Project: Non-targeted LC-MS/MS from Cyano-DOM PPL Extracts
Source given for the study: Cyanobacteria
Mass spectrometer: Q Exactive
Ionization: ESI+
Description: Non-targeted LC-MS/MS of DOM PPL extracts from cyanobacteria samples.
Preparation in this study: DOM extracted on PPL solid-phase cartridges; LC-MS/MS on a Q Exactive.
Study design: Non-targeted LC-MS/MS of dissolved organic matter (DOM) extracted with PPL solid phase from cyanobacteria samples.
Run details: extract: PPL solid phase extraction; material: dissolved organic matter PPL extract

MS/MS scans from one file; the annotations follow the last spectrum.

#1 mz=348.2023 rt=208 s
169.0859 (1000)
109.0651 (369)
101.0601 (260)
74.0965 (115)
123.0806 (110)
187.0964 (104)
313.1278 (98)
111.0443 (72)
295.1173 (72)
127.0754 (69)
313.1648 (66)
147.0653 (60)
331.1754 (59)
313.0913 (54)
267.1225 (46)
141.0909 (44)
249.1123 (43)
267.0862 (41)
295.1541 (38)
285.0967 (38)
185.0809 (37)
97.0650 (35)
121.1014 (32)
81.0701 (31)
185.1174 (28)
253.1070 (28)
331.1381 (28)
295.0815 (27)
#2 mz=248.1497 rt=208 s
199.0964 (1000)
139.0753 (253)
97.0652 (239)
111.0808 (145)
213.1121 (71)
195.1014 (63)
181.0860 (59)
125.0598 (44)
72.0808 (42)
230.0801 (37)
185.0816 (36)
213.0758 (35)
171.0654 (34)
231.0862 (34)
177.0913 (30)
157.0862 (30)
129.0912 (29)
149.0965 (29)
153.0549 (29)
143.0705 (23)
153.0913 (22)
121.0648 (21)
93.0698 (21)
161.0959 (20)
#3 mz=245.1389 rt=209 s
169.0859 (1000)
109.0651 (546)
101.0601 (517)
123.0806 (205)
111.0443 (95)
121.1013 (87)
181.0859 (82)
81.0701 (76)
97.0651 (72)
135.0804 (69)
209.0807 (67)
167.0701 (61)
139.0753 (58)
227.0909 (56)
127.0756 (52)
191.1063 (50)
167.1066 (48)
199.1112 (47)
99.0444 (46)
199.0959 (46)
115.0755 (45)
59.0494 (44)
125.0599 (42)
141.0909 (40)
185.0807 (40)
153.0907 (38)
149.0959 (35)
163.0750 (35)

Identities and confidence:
1 (348.2023): Likely formula C16H26O7 ([M+NH4]+, ion C16H30NO7+).
Fragment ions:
  331.1754 = C16H27O7+ (loss of NH3)
  313.1648 = C16H25O6+ (loss of H2O + NH3)
  267.1225 = C14H19O5+ (loss of C2H11NO2)
  249.1123 = C14H17O4+ (loss of C2H13NO3)
  187.0964 = C9H15O4+
  169.0859 = C9H13O3+
  147.0653 = C6H11O4+
  141.0909 = C8H13O2+
  127.0754 = C7H11O2+
  123.0806 = C8H11O+
  111.0443 = C6H7O2+
  109.0651 = C7H9O+
  101.0601 = C5H9O2+
2 (248.1497): Composition C11H22NO5+; not identified further.
Fragment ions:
  213.1121 = C11H17O4+ (loss of H2O + NH3)
  199.0964 = C10H15O4+ (loss of CH7NO)
  195.1014 = C11H15O3+ (loss of 2 H2O + NH3)
  181.0860 = C10H13O3+ (loss of CH9NO2)
  139.0753 = C8H11O2+
  125.0598 = C7H9O2+
  111.0808 = C7H11O+
  97.0652 = C6H9O+
3 (245.1389): Composition C12H21O5+; not identified further.
Fragment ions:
  199.0959 = C10H15O4+ (loss of C2H6O)
  191.1063 = C12H15O2+ (loss of 3 H2O)
  181.0859 = C10H13O3+ (loss of C2H8O2)
  169.0859 = C9H13O3+ (loss of C3H8O2)
  167.1066 = C10H15O2+ (loss of C2H6O3)
  167.0701 = C9H11O3+ (loss of C3H10O2)
  141.0909 = C8H13O2+
  139.0753 = C8H11O2+
  135.0804 = C9H11O+
  127.0756 = C7H11O2+
  125.0599 = C7H9O2+
  123.0806 = C8H11O+
  121.1013 = C9H13+
  115.0755 = C6H11O2+
  111.0443 = C6H7O2+
  109.0651 = C7H9O+
  101.0601 = C5H9O2+
  99.0444 = C5H7O2+
  97.0651 = C6H9O+
  81.0701 = C6H9+
  59.0494 = C3H7O+
